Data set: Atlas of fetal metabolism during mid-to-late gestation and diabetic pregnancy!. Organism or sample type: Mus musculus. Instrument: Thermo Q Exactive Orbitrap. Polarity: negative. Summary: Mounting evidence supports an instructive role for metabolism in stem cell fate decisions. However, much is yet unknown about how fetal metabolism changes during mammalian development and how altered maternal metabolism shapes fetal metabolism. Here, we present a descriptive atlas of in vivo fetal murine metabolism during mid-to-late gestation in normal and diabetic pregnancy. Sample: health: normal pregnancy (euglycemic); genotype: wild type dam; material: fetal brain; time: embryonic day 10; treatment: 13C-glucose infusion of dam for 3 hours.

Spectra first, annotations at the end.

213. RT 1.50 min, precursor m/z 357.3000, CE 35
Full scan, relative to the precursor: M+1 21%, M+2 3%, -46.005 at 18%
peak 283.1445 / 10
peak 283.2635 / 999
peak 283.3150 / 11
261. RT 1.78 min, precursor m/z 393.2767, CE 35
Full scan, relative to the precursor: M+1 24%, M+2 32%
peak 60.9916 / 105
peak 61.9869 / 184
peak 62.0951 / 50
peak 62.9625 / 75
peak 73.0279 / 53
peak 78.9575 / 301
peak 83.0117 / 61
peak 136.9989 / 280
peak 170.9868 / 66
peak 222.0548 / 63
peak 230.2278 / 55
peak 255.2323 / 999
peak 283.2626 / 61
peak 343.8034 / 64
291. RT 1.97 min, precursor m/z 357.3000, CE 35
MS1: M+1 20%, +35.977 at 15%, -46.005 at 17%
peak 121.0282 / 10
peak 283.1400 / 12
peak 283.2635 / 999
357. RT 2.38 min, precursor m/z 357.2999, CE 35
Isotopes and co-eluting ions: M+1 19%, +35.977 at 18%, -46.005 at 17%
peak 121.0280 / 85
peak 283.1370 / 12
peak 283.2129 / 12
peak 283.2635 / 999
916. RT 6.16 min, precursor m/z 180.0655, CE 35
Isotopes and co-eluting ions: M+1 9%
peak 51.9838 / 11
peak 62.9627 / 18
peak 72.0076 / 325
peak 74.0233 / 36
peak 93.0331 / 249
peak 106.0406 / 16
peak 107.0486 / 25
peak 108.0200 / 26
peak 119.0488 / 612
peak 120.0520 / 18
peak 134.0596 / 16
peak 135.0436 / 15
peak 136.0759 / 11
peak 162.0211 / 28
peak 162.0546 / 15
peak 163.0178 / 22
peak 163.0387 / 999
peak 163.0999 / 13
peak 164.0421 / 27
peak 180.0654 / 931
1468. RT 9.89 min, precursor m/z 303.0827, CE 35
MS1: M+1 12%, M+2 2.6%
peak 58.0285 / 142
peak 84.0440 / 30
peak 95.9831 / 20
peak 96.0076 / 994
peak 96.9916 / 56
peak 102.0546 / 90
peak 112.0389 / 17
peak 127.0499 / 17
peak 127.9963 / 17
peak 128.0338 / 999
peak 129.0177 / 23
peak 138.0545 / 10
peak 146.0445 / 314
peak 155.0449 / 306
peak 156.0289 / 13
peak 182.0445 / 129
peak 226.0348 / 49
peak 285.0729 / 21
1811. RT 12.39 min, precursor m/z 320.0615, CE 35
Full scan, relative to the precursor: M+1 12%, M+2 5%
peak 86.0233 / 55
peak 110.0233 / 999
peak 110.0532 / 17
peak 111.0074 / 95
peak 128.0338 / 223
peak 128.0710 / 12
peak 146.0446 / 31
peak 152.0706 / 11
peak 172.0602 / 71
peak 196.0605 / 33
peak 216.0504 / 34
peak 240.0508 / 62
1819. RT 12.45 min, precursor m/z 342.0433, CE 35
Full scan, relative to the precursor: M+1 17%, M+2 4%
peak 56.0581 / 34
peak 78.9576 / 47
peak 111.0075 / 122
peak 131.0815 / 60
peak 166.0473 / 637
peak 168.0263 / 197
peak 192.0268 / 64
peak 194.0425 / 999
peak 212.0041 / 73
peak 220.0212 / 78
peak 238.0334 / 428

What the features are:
213 (357.3000): The ion is C21H41O4-.
Peak assignments: 283.2635 C18H35O2-
261 (393.2767): The ion is C21H42ClO4-. This ion alone may not settle the call.
Peak assignments: 255.2323 C16H31O2-
291 (357.3000): The ion is C21H41O4-.
Peak assignments: 283.2635 C18H35O2-
357 (357.2999): The ion is C21H41O4-.
Peak assignments: 283.2635 C18H35O2-
916 (180.0655): Unknown.
1468 (303.0827): [M-H]- of spaglumic acid (C11H16N2O8); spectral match. CC(=O)NC(CC(=O)O)C(=O)NC(CCC(=O)O)C(=O)O. Belongs to Organic acids and derivatives > Carboxylic acids and derivatives.
Peak assignments: 285.0729 C11H13N2O7-; 226.0348 C9H8NO6-
1811 (320.0615): Ion C11H14NO10-, likely [M-H]- of C11H15NO10; structure open. Likely class: Carboxylic acids and derivatives.
Ranked candidates for C11H15NO10 [M-H]-: 0.47 O=C(O)CCC(NC(=O)CC(O)(CC(=O)O)C(=O)O)C(=O)O; 0.30 O=C(O)CCC(NC(=O)C(O)(CC(=O)O)CC(=O)O)C(=O)O; 0.23 other
Peak assignments: 240.0508 C10H10NO6-
1819 (342.0433): Ion C11H13NNaO10-, likely [M+Na-2H]- of C11H15NO10; structure open. Likely class: Carboxylic acids and derivatives. This ion alone may not settle the call.
Peak assignments: 238.0334 C8H9NNaO6-; 111.0075 C3H4NaO3-
